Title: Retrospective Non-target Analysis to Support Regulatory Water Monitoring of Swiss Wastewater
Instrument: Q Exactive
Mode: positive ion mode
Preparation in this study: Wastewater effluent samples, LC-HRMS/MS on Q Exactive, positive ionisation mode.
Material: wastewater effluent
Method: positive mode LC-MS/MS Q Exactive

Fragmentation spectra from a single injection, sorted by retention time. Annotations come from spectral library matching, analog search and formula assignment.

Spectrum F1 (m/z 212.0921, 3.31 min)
80.0493 6 C5H6N+ loss of C5H8O4
86.0602 2 C4H8NO+ loss of C6H6O3
108.0443 5 C6H6NO+ loss of C4H8O3
110.0598 4 C6H8NO+ loss of C4H6O3
124.0397 7 C6H6NO2+ loss of C4H8O2
125.0233 5 C6H5O3+ loss of C4H9NO
134.0602 3 C8H8NO+ loss of C2H6O3
148.0754 5 C9H10NO+ loss of CH2O2 + H2O
152.0710 14 C8H10NO2+ loss of C2H4O2
161.9611 3
166.0493 2
166.0860 5 C9H12NO2+ loss of CH2O2
168.0658 3 C8H10NO3+ loss of C2H4O
180.0660 15 C9H10NO3+ loss of CH4O
194.0803 8
194.1182 3
195.0776 2
212.0918 100 C10H14NO4+ (precursor)
Annotation?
Ion formula C10H14NO4+; adduct and structure open.

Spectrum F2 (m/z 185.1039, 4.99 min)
58.0655 5 C3H8N+ loss of C4H5N3O2
69.0702 7 C5H9+ loss of C2H4N4O2
83.0856 5
84.9600 9
88.0218 6
88.9529 13
93.0702 7
95.0607 11 C5H7N2+ loss of C2H6N2O2
99.0556 100 C4H7N2O+ loss of C3H6N2O
107.0859 5
111.0444 26
112.0760 16 C6H10NO+ loss of CH3N3O
121.0319 10
121.0652 6
123.0447 8
123.1171 13
137.0608 8
149.0604 9
Best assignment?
Ion formula C7H13N4O2+; adduct and structure open.

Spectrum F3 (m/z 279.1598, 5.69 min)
56.9014 2
57.0702 12 C4H9+
58.0737 2
59.0495 3
72.0809 4
149.0238 100 C8H5O3+ loss of C8H18O
150.0271 89
162.8130 2
200.1075 4
273.9375 3
Best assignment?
Ion C16H23O4+, likely [M+H]+ of C16H22O4; structure open. Class: Benzene and substituted derivatives.
Candidates for C16H22O4 [M+H]+, with the chance of each: Dibutyl phthalate, CCCCOC(=O)c1ccccc1C(=O)OCCCC 0.30; Diisobutyl phthalate, CC(C)COC(=O)c1ccccc1C(=O)OCC(C)C 0.09; other 0.61

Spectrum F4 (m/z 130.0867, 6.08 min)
62.0604 10 C2H8NO+ loss of C4H4O
70.0653 8 C4H8N+ loss of C2H4O2
71.0494 5 C4H7O+ loss of C2H5NO
72.0447 12 C3H6NO+ loss of C3H6O
72.0809 5 C4H10N+ loss of C2H2O2
86.0089 5
86.0601 6 C4H8NO+ loss of C2H4O
86.0967 54 C5H12N+ loss of CO2
87.9591 5
88.0758 7 C4H10NO+ loss of C2H2O
90.0553 11 C3H8NO2+ loss of C3H4
97.1014 3
100.0760 100 C5H10NO+ loss of CH2O
104.0198 10
114.0548 5 C5H8NO2+ loss of CH4
114.0918 12
115.0764 9
115.0949 5
Best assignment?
Ion C6H12NO2+, likely [M+H]+ of C6H11NO2; structure open.

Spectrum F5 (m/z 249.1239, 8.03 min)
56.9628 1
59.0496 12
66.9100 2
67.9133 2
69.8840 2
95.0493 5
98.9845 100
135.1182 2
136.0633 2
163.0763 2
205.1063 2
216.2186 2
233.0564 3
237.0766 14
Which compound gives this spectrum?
Not annotated.

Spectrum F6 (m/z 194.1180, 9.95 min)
57.0340 8 C3H5O+ loss of C8H11NO
58.0656 7 C3H8N+ loss of C8H8O2
62.0604 100 C2H8NO+ loss of C9H8O
65.0152 6
105.9346 10
110.0601 7 C6H8NO+ loss of C5H8O
117.0704 10 C9H9+ loss of C2H7NO2
123.1177 11 C9H15+ loss of C2HNO2
135.0810 22 C9H11O+ loss of C2H5NO
136.0756 15 C8H10NO+ loss of C3H6O
137.0606 7 C8H9O2+ loss of C3H7N
150.0916 21 C9H12NO+ loss of C2H4O
151.0758 10 C9H11O2+ loss of C2H5N
164.0443 12
164.0696 8
168.0664 16
178.0866 26 C10H12NO2+ loss of CH4
182.0815 15
What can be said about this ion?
Ion formula C11H16NO2+; adduct and structure open.

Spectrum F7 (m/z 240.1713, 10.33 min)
69.0702 2
70.0654 100 C4H8N+ loss of C8H14N2O2
84.0811 24 C5H10N+ loss of C7H12N2O2
86.0966 23 C5H12N+ loss of C7H10N2O2
98.0968 51 C6H12N+ loss of C6H10N2O2
100.0761 2
110.0605 2
115.1235 2
143.1184 14 C7H15N2O+ loss of C5H7NO
164.0059 4
167.1548 68 C10H19N2+ loss of C2H3NO2
195.1499 25 C11H19N2O+ loss of CH3NO
208.1354 1
211.1452 2
223.1448 9 C12H19N2O2+ loss of NH3
240.1720 6 C12H22N3O2+ (precursor)
Best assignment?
Ion formula C12H22N3O2+; adduct and structure open.

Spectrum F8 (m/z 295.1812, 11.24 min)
58.0654 7 C3H8N+
80.9480 5
81.0700 12 C6H9+
82.9451 5
84.0808 5 C5H10N+
90.9772 5
102.0916 10 C5H12NO+ loss of C14H11N
121.0653 8 C8H9O+ loss of C11H14N2
134.0967 5 C9H12N+ loss of C10H11NO
149.0600 16
154.0654 5 C11H8N+ loss of C8H15NO
168.0812 6 C12H10N+ loss of C7H13NO
175.0754 4
189.1288 4 C13H17O+ loss of C6H6N2
234.1288 6 C17H16N+ loss of C2H7NO
277.1417 8
277.1708 100 C19H21N2+ loss of H2O
295.1808 51 C19H23N2O+ (precursor)
Identity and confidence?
Ion formula C19H23N2O+; adduct and structure open. Class: Quinolines and derivatives.

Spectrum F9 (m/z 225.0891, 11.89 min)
81.0699 2
93.0700 3
95.0858 3
98.9844 4
100.1122 4
109.0052 8 C2H6O3P+ loss of C6H12O2
122.9845 100 C2H4O4P+ loss of C6H14O
127.0159 3
140.9951 46 C2H6O5P+ loss of C6H12
147.1172 3
151.0160 30 C4H8O4P+ loss of C4H10O
151.0755 3
161.1331 3
166.0588 3
169.0265 54 C4H10O5P+ loss of C4H8
179.0474 10 C6H12O4P+ loss of C2H6O
197.0580 14 C6H14O5P+ loss of C2H4
207.1380 3
Which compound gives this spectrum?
Ion C8H18O5P+, likely [M+H]+ of C8H17O5P; structure open. Class: Organic phosphonic acids and derivatives.
Candidates for C8H17O5P [M+H]+, with the chance of each: Triethyl phosphonoacetate, CCOC(=O)CP(=O)(OCC)OCC 0.24; other 0.76

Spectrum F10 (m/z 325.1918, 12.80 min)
79.0544 2 C6H7+
81.0701 4 C6H9+
84.0810 3
86.0966 17
91.0545 14 C7H7+
110.0967 4 C7H12N+
160.0761 7 C10H10NO+ loss of C10H15NO
166.1230 2 C10H16NO+ loss of C10H9NO
172.0760 3 C11H10NO+ loss of C9H15NO
184.0762 8 C12H10NO+ loss of C8H15NO
186.0918 3 C12H12NO+ loss of C8H13NO
198.0919 4 C13H12NO+ loss of C7H13NO
233.1653 7
253.1339 7 C16H17N2O+ loss of C4H8O
264.1389 3 C18H18NO+ loss of C2H7NO
279.1496 3 C18H19N2O+ loss of C2H6O
307.1811 20 C20H23N2O+ loss of H2O
325.1918 100 C20H25N2O2+ (precursor)
Best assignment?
Formula C20H24N2O2, ion [M+H]+. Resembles Quinidine (C=CC1CN2CCC1CC2C(O)c1ccnc2ccc(OC)cc12) but not peak for peak; possibly an isomer. Compound class: Cinchona alkaloids.

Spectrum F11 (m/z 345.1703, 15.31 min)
71.0495 19 C4H7O+
89.0601 21
98.9844 20
105.0703 27 C8H9+
107.0494 100 C7H7O+
108.0529 44
119.0497 24 C8H7O+
121.0650 55 C8H9O+
122.0684 39
133.0652 91 C9H9O+
134.0688 75
135.1174 28 C10H15+
145.0652 42 C10H9O+
146.0685 39
147.0803 28 C10H11O+ loss of C10H14O4
148.0841 23
159.0808 25 C11H11O+ loss of C9H14O4
160.0840 21
What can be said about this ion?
Ion C20H25O5+, likely [M+H]+ of C20H24O5; structure open.
